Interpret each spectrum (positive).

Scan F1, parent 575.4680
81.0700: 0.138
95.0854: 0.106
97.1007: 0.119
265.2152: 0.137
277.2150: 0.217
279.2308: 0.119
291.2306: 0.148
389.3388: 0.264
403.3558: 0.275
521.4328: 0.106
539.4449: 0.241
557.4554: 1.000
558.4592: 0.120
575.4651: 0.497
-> The ion is C36H63O5+. Confidence 0.92. It comes off at 31.3 min.

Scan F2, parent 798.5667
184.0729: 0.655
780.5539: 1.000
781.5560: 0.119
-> [M+H]+ of PC 36:4;O, C44H80NO9P. Confidence 0.92. It comes off at 31.3 min.

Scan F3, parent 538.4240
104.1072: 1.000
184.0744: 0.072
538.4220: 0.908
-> The ion is C28H61NO6P+. Class: Glycerophospholipids. Confidence 1.00. It comes off at 31.3 min.

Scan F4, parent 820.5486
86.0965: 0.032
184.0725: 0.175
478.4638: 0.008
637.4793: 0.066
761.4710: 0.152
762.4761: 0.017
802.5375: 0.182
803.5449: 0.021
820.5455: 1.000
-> The ion is C44H80NNaO9P+. Confidence 0.94. It comes off at 31.3 min.

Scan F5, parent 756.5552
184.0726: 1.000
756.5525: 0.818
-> C42H79NO8P+; most likely C42H78NO8P as [M+H]+. No structure assigned. Confidence 0.95. It comes off at 31.4 min.

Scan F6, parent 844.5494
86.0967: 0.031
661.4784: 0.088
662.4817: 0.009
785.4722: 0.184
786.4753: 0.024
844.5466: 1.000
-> [M+Na]+ of PC 38:6;O, C46H80NO9P. Confidence 0.94. It comes off at 31.6 min.

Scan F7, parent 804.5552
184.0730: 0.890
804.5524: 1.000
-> PC 38:7, C46H78NO8P, [M+H]+; phosphatidylcholine by its class-specific fragments. It comes off at 31.6 min.

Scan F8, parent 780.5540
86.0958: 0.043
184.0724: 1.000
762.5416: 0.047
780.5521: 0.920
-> C44H79NO8P+; most likely C44H78NO8P as [M+H]+. No structure assigned. Confidence 1.00. It comes off at 31.6 min.

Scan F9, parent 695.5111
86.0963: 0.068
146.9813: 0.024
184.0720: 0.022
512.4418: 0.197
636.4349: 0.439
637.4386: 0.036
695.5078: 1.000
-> C37H73N2NaO6P+; most likely C37H73N2O6P as [M+Na]+. No structure assigned. Class: Sphingolipids. Confidence 0.97. It comes off at 31.7 min.

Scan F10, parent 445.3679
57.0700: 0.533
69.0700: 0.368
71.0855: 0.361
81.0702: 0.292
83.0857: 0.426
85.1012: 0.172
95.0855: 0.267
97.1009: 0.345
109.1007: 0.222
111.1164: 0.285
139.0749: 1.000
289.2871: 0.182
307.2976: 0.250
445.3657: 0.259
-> The ion is C29H49O3+. Confidence 0.98. It comes off at 31.8 min.

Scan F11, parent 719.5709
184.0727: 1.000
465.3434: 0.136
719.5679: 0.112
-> C39H80N2O7P+; most likely C39H79N2O7P as [M+H]+. No structure assigned. Confidence 0.91. It comes off at 31.8 min.

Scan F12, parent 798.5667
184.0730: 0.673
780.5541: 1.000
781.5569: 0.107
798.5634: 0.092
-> [M+H]+ of PC 36:4;O, C44H80NO9P. Confidence 0.92. It comes off at 31.8 min.

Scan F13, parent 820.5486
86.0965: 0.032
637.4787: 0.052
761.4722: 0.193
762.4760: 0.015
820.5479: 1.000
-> C44H80NNaO9P+; most likely C44H80NO9P as [M+Na]+. No structure assigned. Confidence 0.94. It comes off at 31.9 min.

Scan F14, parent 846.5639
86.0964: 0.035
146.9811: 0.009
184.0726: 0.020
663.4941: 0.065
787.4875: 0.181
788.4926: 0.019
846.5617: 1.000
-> [M+Na]+ of PC 38:5;O, C46H82NO9P. Confidence 0.96. It comes off at 32.0 min.

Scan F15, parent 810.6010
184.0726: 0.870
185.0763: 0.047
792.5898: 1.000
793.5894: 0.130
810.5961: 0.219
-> [M+H]+ of PC 38:4, C46H84NO8P (rule-based lipid annotation). It comes off at 32.1 min.

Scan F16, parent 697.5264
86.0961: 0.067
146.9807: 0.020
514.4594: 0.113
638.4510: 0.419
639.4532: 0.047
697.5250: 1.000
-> [M+Na]+ of SM 32:1;O2, C37H75N2O6P. Confidence 0.92. It comes off at 32.1 min.

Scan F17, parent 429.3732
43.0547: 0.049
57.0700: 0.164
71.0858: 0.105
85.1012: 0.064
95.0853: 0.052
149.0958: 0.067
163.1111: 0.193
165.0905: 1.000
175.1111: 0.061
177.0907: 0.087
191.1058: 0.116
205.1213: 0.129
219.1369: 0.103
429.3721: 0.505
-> The ion is C29H49O2+. Class: Prenol lipids. Confidence 0.99. It comes off at 32.1 min.

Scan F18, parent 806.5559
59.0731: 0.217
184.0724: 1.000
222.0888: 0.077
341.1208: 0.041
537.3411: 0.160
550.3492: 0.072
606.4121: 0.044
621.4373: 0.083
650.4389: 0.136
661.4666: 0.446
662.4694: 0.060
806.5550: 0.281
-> No confident match or formula. It comes off at 32.3 min.

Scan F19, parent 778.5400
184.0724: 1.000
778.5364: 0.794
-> C44H77NO8P+; most likely C44H76NO8P as [M+H]+. No structure assigned. Class: Glycerophospholipids. Confidence 0.97. It comes off at 32.4 min.

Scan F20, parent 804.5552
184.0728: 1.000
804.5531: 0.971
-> phosphatidylcholine; PC 38:7; C46H78NO8P; [M+H]+. It comes off at 32.4 min.

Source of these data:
Species: Homo sapiens
Acquired on: 6545 Q-TOF LC/MS
Project: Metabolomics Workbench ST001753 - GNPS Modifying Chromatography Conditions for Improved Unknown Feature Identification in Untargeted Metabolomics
